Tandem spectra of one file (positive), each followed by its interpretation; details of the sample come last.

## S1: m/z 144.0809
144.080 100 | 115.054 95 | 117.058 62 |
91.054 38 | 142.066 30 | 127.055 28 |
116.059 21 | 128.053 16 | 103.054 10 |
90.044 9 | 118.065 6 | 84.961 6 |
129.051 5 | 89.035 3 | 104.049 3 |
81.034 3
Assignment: Composition C10H10N+; not identified further. Class: Indoles and derivatives. Elutes at 3.0 min.
Peak assignments: 91.054 C7H7+ (loss of C3H3N); 103.054 C8H7+ (loss of C2H3N); 115.054 C9H7+ (loss of CH3N); 127.055 C10H7+ (loss of NH3); 144.080 C10H10N+ precursor

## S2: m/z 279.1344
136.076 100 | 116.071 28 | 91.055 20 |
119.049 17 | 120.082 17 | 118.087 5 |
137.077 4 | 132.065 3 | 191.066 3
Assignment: tyrosyl-proline, NC(Cc1ccc(O)cc1)C(=O)N1CCCC1C(=O)O or a close isomer (C14H18N2O4, [M+H]+). Class: Carboxylic acids and derivatives. Elutes at 3.0 min.
Structure candidates for C14H18N2O4 [M+H]+, most likely first: tyrosyl-proline, NC(Cc1ccc(O)cc1)C(=O)N1CCCC1C(=O)O 0.94; something else 0.06
Peak assignments: 91.055 C7H7+ (loss of C7H12N2O4); 116.071 C5H10NO2+ (loss of C9H9NO2); 118.087 C5H12NO2+ (loss of C9H7NO2); 119.049 C8H7O+ (loss of C6H12N2O3); 120.082 C8H10N+ (loss of C6H9NO4); 136.076 C8H10NO+ (loss of C6H9NO3)

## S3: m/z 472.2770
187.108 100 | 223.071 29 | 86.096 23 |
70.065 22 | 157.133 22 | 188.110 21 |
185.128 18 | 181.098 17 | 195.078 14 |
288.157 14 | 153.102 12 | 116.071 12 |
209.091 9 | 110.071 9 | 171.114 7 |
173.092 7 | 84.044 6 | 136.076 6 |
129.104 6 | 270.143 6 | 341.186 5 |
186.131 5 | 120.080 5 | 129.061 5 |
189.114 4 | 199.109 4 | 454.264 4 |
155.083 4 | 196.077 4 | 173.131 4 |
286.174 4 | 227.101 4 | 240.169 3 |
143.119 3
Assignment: Likely formula C21H37N5O7 ([M+H]+, ion C21H38N5O7+). Class: Polypeptides. Elutes at 3.2 min.
Structure candidates for C21H37N5O7 [M+H]+, most likely first: CC(C)CC(N)C(=O)NC(C)C(=O)NC(C(=O)N1CCCC1C(=O)NC(C)C(=O)O)C(C)O (in silico) 0.08; CCC(C)C(N)C(=O)NC(C)C(=O)NC(C(=O)N1CCCC1C(=O)NC(C)C(=O)O)C(C)O (in silico) 0.03; something else 0.89
Peak assignments: 70.065 C4H8N+; 84.044 C4H6NO+; 86.096 C5H12N+; 110.071 C5H8N3+; 116.071 C5H10NO2+; 120.080 C8H10N+; 136.076 C8H10NO+; 153.102 C8H13N2O+; 157.133 C8H17N2O+; 173.092 C7H13N2O3+; 181.098 C9H13N2O2+; 185.128 C9H17N2O2+; 187.108 C8H15N2O3+; 209.091 C10H13N2O3+; 223.071 C10H11N2O4+; 341.186 C20H25N2O3+ (loss of CH13N3O4)

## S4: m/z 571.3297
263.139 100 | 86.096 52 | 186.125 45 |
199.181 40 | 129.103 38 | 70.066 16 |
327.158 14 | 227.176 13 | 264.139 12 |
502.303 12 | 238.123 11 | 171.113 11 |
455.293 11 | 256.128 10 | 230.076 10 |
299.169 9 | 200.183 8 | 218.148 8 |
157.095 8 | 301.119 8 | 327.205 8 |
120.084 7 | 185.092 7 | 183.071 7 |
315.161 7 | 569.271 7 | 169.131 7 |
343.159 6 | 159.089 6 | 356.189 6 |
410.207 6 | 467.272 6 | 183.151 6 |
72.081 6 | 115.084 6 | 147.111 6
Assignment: Unassigned. Elutes at 3.8 min.

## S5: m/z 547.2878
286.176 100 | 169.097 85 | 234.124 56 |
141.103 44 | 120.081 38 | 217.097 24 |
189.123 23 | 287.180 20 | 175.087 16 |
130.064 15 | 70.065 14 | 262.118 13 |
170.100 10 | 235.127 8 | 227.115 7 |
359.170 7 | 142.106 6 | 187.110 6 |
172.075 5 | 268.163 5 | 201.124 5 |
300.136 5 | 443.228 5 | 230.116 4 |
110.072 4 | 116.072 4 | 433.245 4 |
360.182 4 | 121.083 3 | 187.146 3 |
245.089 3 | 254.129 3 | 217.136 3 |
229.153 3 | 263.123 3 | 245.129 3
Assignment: Likely formula C26H38N6O7 ([M+H]+, ion C26H39N6O7+). Class: Polypeptides. Elutes at 3.8 min.
Structure candidates for C26H38N6O7 [M+H]+, most likely first: CC(NC(=O)C1CCCN1C(=O)C(Cc1ccccc1)NC(=O)C(N)CC(N)=O)C(=O)NC(C(=O)O)C(C)C (in silico) 0.23; something else 0.77
Peak assignments: 70.065 C4H8N+; 120.081 C8H10N+; 141.103 C7H13N2O+; 169.097 C8H13N2O2+; 172.075 C11H10NO+; 175.087 C10H11N2O+; 189.123 C8H17N2O3+; 201.124 C9H17N2O3+; 217.097 C12H13N2O2+; 234.124 C12H16N3O2+; 262.118 C13H16N3O3+; 286.176 C13H24N3O4+; 359.170 C18H23N4O4+ (loss of C8H16N2O3); 443.228 C23H31N4O5+ (loss of C3H8N2O2)

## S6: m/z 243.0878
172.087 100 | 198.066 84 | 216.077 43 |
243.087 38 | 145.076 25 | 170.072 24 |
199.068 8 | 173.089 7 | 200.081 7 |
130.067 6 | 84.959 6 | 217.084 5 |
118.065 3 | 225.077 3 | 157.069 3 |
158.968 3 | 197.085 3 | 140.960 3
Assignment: C12H10N4O2, seen as [M+H]+. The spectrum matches lumichrome, n1c2cc(C)c(C)cc2nc2c(=O)[nH]c(=O)[nH]c12 (MSI level 2). Belongs to Organoheterocyclic compounds > Pteridines and derivatives. Elutes at 4.1 min.
Peak assignments: 118.065 C8H8N+ (loss of C4H3N3O2); 145.076 C9H9N2+ (loss of C3H2N2O2); 170.072 C10H8N3+ (loss of C2H3NO2); 172.087 C10H10N3+ (loss of C2HNO2); 198.066 C11H8N3O+ (loss of CH3NO); 200.081 C11H10N3O+ (loss of HNCO); 216.077 C11H10N3O2+ (loss of HCN); 243.087 C12H11N4O2+ precursor

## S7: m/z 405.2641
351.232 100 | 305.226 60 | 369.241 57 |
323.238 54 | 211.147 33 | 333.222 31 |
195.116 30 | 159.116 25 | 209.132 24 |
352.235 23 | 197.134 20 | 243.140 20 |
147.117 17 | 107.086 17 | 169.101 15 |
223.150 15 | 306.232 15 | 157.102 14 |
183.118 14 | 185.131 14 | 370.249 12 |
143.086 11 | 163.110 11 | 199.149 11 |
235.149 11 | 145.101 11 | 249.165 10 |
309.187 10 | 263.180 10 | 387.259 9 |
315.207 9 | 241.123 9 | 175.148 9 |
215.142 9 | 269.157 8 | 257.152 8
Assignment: [M+H]+ of 3a-7,12-diketo-cholanic-acid (C24H36O5); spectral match. CC(CCC(=O)O)C1CCC2C3C(=O)CC4CC(O)CCC4(C)C3CC(=O)C12C. Compound class: Steroids and steroid derivatives. Elutes at 5.1 min.
Peak assignments: 107.086 C8H11+; 145.101 C11H13+; 147.117 C11H15+; 157.102 C12H13+; 159.116 C12H15+; 169.101 C13H13+; 195.116 C15H15+; 199.149 C15H19+; 209.132 C16H17+ (loss of C8H20O5); 215.142 C15H19O+ (loss of C9H18O4); 305.226 C23H29+ (loss of CH8O5); 333.222 C24H29O+ (loss of H8O4); 351.232 C24H31O2+ (loss of 3 H2O); 369.241 C24H33O3+ (loss of 2 H2O); 370.249 C24H34O3+•

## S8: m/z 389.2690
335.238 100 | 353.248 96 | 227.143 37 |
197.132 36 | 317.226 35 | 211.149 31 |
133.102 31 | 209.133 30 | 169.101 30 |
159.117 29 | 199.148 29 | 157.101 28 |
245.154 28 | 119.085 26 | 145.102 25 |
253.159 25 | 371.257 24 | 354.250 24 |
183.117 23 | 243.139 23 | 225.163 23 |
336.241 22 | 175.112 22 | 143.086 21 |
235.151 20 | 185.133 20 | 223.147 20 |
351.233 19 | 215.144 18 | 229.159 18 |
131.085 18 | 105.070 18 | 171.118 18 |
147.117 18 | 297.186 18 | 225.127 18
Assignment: Composition C24H37O4+; not identified further. Class: Steroids and steroid derivatives. Elutes at 5.3 min.
Structure candidates, most likely first: 3-Dehydrocholic acid, CC(CCC(=O)O)C1CCC2C3C(O)CC4CC(=O)CCC4(C)C3CC(O)C12C as [M+H-H2O]+ 0.15; 3,12-Diketocholanic acid, CC(CCC(=O)O)C1CCC2C3CCC4CC(=O)CCC4(C)C3CC(=O)C12C as [M+H]+ 0.07; CC(CCC(=O)O)C1CCC2C3C(O)CC4(O)CC(O)CCC4(C)C3CC(O)C12C as [M+H-2H2O]+ 0.05; CC(CCC(=O)O)C1CCC2C3C(O)C(O)C4CC(O)CCC4(C)C3CC(O)C12C as [M+H-2H2O]+ 0.04; 1beta-Hydroxycholic acid, CC(CCC(=O)O)C1CCC2C3C(O)CC4CC(O)CC(O)C4(C)C3CC(O)C12C as [M+H-2H2O]+ 0.04; something else 0.65
Peak assignments: 105.070 C8H9+; 119.085 C9H11+; 131.085 C10H11+; 133.102 C10H13+; 143.086 C11H11+; 145.102 C11H13+; 147.117 C11H15+; 157.101 C12H13+; 159.117 C12H15+; 169.101 C13H13+; 175.112 C12H15O+; 183.117 C14H15+; 185.133 C14H17+; 197.132 C15H17+ (loss of C9H20O4); 199.148 C15H19+ (loss of C9H18O4); 209.133 C16H17+ (loss of C8H20O4); 211.149 C16H19+ (loss of C8H18O4); 225.163 C17H21+ (loss of C7H16O4); 227.143 C16H19O+ (loss of C8H18O3); 229.159 C16H21O+ (loss of C8H16O3); 243.139 C16H19O2+ (loss of C8H18O2); 245.154 C16H21O2+ (loss of C8H16O2); 317.226 C24H29+ (loss of H8O4); 335.238 C24H31O+ (loss of 3 H2O); 353.248 C24H33O2+ (loss of 2 H2O); 371.257 C24H35O3+ (loss of H2O)

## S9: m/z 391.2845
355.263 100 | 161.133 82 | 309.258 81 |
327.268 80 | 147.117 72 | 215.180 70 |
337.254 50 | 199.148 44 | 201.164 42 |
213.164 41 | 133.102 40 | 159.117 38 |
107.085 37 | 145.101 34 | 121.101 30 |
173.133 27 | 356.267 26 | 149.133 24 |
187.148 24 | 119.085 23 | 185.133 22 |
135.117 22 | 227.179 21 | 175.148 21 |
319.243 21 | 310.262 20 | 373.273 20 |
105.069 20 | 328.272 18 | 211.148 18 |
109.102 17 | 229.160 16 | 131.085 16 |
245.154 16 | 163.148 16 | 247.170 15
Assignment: Putatively 12-Ketolithocholic acid (C24H38O4, [M+H]+): CC(CCC(=O)O)C1CCC2C3CCC4CC(O)CCC4(C)C3CC(=O)C12C. (Lipids and lipid-like molecules > Steroids and steroid derivatives). Elutes at 5.9 min.
Peak assignments: 105.069 C8H9+; 107.085 C8H11+; 109.102 C8H13+; 119.085 C9H11+; 121.101 C9H13+; 131.085 C10H11+; 133.102 C10H13+; 135.117 C10H15+; 145.101 C11H13+; 147.117 C11H15+; 149.133 C11H17+; 159.117 C12H15+; 161.133 C12H17+; 163.148 C12H19+; 173.133 C13H17+; 175.148 C13H19+; 185.133 C14H17+; 187.148 C14H19+; 199.148 C15H19+ (loss of C9H20O4); 201.164 C15H21+ (loss of C9H18O4); 211.148 C16H19+ (loss of C8H20O4); 213.164 C16H21+ (loss of C8H18O4); 215.180 C16H23+ (loss of C8H16O4); 227.179 C17H23+ (loss of C7H16O4); 229.160 C16H21O+ (loss of C8H18O3); 245.154 C16H21O2+ (loss of C8H18O2); 247.170 C16H23O2+ (loss of C8H16O2); 309.258 C23H33+ (loss of CH6O4); 319.243 C24H31+ (loss of H8O4); 327.268 C23H35O+ (loss of CH2O2 + H2O); 337.254 C24H33O+ (loss of 3 H2O); 355.263 C24H35O2+ (loss of 2 H2O); 373.273 C24H37O3+ (loss of H2O)

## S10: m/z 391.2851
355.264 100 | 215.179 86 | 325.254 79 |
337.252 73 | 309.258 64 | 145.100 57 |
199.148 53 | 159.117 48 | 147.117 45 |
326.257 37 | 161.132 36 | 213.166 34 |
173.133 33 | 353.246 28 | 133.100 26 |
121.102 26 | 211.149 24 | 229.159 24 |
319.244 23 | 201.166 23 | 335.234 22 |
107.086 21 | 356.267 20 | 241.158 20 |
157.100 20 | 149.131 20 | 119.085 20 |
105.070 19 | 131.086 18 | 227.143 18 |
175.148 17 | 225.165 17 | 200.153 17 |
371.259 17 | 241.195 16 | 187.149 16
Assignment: Composition C24H39O4+; not identified further. Class: Steroids and steroid derivatives. Elutes at 6.0 min.
Peak assignments: 105.070 C8H9+; 107.086 C8H11+; 119.085 C9H11+; 121.102 C9H13+; 131.086 C10H11+; 133.100 C10H13+; 147.117 C11H15+; 157.100 C12H13+; 159.117 C12H15+; 161.132 C12H17+; 173.133 C13H17+; 175.148 C13H19+; 199.148 C15H19+ (loss of C9H20O4); 215.179 C16H23+ (loss of C8H16O4); 229.159 C16H21O+ (loss of C8H18O3); 241.195 C18H25+ (loss of C6H14O4); 309.258 C23H33+ (loss of CH6O4); 325.254 C23H33O+ (loss of CH6O3); 337.252 C24H33O+ (loss of 3 H2O); 355.264 C24H35O2+ (loss of 2 H2O)

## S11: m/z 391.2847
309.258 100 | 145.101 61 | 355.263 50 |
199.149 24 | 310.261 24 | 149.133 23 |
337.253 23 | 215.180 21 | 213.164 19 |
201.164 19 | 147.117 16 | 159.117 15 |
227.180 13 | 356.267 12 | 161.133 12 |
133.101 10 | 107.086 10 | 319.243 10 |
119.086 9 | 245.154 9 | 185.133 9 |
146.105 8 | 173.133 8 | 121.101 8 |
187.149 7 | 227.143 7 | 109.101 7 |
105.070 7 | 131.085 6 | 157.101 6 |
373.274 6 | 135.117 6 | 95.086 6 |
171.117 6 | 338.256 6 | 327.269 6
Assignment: Putatively 12-Ketolithocholic acid (C24H38O4, [M+H]+): CC(CCC(=O)O)C1CCC2C3CCC4CC(O)CCC4(C)C3CC(=O)C12C. Belongs to Lipids and lipid-like molecules / Steroids and steroid derivatives. Elutes at 6.0 min.
Peak assignments: 95.086 C7H11+; 105.070 C8H9+; 107.086 C8H11+; 109.101 C8H13+; 119.086 C9H11+; 121.101 C9H13+; 131.085 C10H11+; 133.101 C10H13+; 135.117 C10H15+; 145.101 C11H13+; 147.117 C11H15+; 149.133 C11H17+; 157.101 C12H13+; 159.117 C12H15+; 161.133 C12H17+; 171.117 C13H15+; 173.133 C13H17+; 185.133 C14H17+; 187.149 C14H19+; 199.149 C15H19+ (loss of C9H20O4); 201.164 C15H21+ (loss of C9H18O4); 213.164 C16H21+ (loss of C8H18O4); 215.180 C16H23+ (loss of C8H16O4); 227.180 C17H23+ (loss of C7H16O4); 245.154 C16H21O2+ (loss of C8H18O2); 309.258 C23H33+ (loss of CH6O4); 319.243 C24H31+ (loss of H8O4); 327.269 C23H35O+ (loss of CH2O2 + H2O); 337.253 C24H33O+ (loss of 3 H2O); 355.263 C24H35O2+ (loss of 2 H2O); 373.274 C24H37O3+ (loss of H2O)

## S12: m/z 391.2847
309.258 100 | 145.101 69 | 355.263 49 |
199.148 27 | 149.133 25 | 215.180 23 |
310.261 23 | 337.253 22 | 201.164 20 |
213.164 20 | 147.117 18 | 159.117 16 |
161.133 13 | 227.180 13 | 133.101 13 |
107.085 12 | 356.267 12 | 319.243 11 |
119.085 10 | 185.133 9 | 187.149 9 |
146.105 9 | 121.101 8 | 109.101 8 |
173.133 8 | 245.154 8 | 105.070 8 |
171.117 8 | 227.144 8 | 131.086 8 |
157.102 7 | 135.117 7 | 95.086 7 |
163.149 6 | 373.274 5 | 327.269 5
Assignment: Putatively 12-Ketolithocholic acid (C24H38O4, [M+H]+): C1(O)CCC2(C)C(CCC3C2CC(=O)C2(C)C(C(C)CCC(=O)O)CCC32)C1. Compound class: Lipids and lipid-like molecules / Steroids and steroid derivatives. Elutes at 6.1 min.
Peak assignments: 95.086 C7H11+; 105.070 C8H9+; 107.085 C8H11+; 109.101 C8H13+; 119.085 C9H11+; 121.101 C9H13+; 131.086 C10H11+; 133.101 C10H13+; 135.117 C10H15+; 145.101 C11H13+; 147.117 C11H15+; 149.133 C11H17+; 157.102 C12H13+; 159.117 C12H15+; 161.133 C12H17+; 163.149 C12H19+; 171.117 C13H15+; 173.133 C13H17+; 185.133 C14H17+; 187.149 C14H19+; 199.148 C15H19+ (loss of C9H20O4); 201.164 C15H21+ (loss of C9H18O4); 213.164 C16H21+ (loss of C8H18O4); 215.180 C16H23+ (loss of C8H16O4); 227.180 C17H23+ (loss of C7H16O4); 245.154 C16H21O2+ (loss of C8H18O2); 309.258 C23H33+ (loss of CH6O4); 319.243 C24H31+ (loss of H8O4); 327.269 C23H35O+ (loss of CH2O2 + H2O); 337.253 C24H33O+ (loss of 3 H2O); 355.263 C24H35O2+ (loss of 2 H2O); 373.274 C24H37O3+ (loss of H2O)

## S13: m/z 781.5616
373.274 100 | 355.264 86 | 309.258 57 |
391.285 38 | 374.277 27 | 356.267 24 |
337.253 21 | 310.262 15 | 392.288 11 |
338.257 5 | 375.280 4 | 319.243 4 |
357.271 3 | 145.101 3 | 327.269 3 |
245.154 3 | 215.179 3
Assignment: Composition C48H77O8+; not identified further. Class: Steroids and steroid derivatives. Elutes at 6.1 min.
Peak assignments: 309.258 C23H33+; 337.253 C24H33O+; 355.264 C24H35O2+; 373.274 C24H37O3+; 391.285 C24H39O4+

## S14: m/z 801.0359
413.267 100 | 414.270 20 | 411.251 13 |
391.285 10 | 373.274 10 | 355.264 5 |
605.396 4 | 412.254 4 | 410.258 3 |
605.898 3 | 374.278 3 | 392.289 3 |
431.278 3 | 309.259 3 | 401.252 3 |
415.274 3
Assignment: Not annotated. Elutes at 6.1 min.

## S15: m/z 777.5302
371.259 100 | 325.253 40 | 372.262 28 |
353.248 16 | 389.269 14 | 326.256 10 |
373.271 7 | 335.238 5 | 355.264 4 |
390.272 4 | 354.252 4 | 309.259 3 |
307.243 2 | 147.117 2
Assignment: Composition C48H73O8+; not identified further. Class: Steroids and steroid derivatives. Elutes at 6.1 min.
Peak assignments: 325.253 C23H33O+; 335.238 C24H31O+; 353.248 C24H33O2+; 355.264 C24H35O2+; 371.259 C24H35O3+; 389.269 C24H37O4+

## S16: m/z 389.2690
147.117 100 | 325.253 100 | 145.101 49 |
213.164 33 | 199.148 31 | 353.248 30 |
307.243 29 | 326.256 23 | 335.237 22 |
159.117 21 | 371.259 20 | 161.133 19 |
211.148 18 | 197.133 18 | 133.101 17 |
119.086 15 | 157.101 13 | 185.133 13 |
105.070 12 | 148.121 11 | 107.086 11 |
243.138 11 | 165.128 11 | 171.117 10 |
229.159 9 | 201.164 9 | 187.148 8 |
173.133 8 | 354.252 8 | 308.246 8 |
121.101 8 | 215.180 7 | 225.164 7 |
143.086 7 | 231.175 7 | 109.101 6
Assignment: Composition C24H37O4+; not identified further. Class: Steroids and steroid derivatives. Elutes at 6.2 min.
Peak assignments: 105.070 C8H9+; 107.086 C8H11+; 109.101 C8H13+; 119.086 C9H11+; 121.101 C9H13+; 133.101 C10H13+; 143.086 C11H11+; 145.101 C11H13+; 147.117 C11H15+; 157.101 C12H13+; 159.117 C12H15+; 161.133 C12H17+; 165.128 C11H17O+; 171.117 C13H15+; 173.133 C13H17+; 185.133 C14H17+; 187.148 C14H19+; 197.133 C15H17+ (loss of C9H20O4); 199.148 C15H19+ (loss of C9H18O4); 201.164 C15H21+ (loss of C9H16O4); 211.148 C16H19+ (loss of C8H18O4); 213.164 C16H21+ (loss of C8H16O4); 215.180 C16H23+ (loss of C8H14O4); 225.164 C17H21+ (loss of C7H16O4); 229.159 C16H21O+ (loss of C8H16O3); 231.175 C16H23O+ (loss of C8H14O3); 243.138 C16H19O2+ (loss of C8H18O2); 307.243 C23H31+ (loss of CH6O4); 325.253 C23H33O+ (loss of CH2O2 + H2O); 335.237 C24H31O+ (loss of 3 H2O); 353.248 C24H33O2+ (loss of 2 H2O); 371.259 C24H35O3+ (loss of H2O)

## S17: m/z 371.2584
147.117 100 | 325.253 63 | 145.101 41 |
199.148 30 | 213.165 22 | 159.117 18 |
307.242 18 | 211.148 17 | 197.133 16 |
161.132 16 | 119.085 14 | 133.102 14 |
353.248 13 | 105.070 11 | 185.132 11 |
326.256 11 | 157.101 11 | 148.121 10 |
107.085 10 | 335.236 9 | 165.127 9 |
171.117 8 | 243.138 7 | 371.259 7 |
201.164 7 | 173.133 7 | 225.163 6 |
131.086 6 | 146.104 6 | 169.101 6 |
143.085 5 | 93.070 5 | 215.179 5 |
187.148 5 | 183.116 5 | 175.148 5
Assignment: Composition C24H35O3+; not identified further. Class: Steroids and steroid derivatives. Elutes at 6.2 min.
Peak assignments: 93.070 C7H9+; 105.070 C8H9+; 107.085 C8H11+; 119.085 C9H11+; 131.086 C10H11+; 133.102 C10H13+; 143.085 C11H11+; 145.101 C11H13+; 147.117 C11H15+; 157.101 C12H13+; 159.117 C12H15+; 161.132 C12H17+; 165.127 C11H17O+; 169.101 C13H13+; 171.117 C13H15+; 173.133 C13H17+ (loss of C11H18O3); 175.148 C13H19+ (loss of C11H16O3); 183.116 C14H15+ (loss of C10H20O3); 185.132 C14H17+ (loss of C10H18O3); 187.148 C14H19+ (loss of C10H16O3); 197.133 C15H17+ (loss of C9H18O3); 199.148 C15H19+ (loss of C9H16O3); 201.164 C15H21+ (loss of C9H14O3); 211.148 C16H19+ (loss of C8H16O3); 215.179 C16H23+ (loss of C8H12O3); 225.163 C17H21+ (loss of C7H14O3); 243.138 C16H19O2+ (loss of C8H16O); 307.242 C23H31+ (loss of CH2O2 + H2O); 325.253 C23H33O+ (loss of CH2O2); 335.236 C24H31O+ (loss of 2 H2O); 353.248 C24H33O2+ (loss of H2O); 371.259 C24H35O3+ precursor

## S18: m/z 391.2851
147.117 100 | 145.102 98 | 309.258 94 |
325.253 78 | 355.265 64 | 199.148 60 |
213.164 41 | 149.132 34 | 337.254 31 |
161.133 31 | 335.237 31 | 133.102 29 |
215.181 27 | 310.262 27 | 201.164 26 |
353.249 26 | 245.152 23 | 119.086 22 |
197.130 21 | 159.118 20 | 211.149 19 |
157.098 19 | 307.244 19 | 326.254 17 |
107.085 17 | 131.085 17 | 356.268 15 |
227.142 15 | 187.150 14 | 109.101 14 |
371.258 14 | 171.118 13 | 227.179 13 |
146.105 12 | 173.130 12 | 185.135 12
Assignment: [M+H]+ of C24H38O4. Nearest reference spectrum 12-Ketolithocholic acid, CC(CCC(=O)O)C1CCC2C3CCC4CC(O)CCC4(C)C3CC(=O)C12C; the fit is partial, so an isomer is as likely. Belongs to Lipids and lipid-like molecules > Steroids and steroid derivatives. Elutes at 6.2 min.
Peak assignments: 107.085 C8H11+; 109.101 C8H13+; 119.086 C9H11+; 131.085 C10H11+; 133.102 C10H13+; 145.102 C11H13+; 147.117 C11H15+; 149.132 C11H17+; 199.148 C15H19+ (loss of C9H20O4); 201.164 C15H21+ (loss of C9H18O4); 213.164 C16H21+ (loss of C8H18O4); 227.179 C17H23+ (loss of C7H16O4); 309.258 C23H33+ (loss of CH6O4); 337.254 C24H33O+ (loss of 3 H2O)

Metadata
Sample origin: Acinonyx jubatus
Acquired on: maXis
Preparation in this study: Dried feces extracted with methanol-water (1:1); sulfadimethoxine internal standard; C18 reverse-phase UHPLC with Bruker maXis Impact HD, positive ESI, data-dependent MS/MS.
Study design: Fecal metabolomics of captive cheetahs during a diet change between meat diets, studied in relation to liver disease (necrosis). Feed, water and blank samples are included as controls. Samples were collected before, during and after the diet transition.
Run details: method: C18 positive ESI maXis; material: feces; health: healthy; time: Pre-transition; treatment: diet change to new meat diet
Dataset: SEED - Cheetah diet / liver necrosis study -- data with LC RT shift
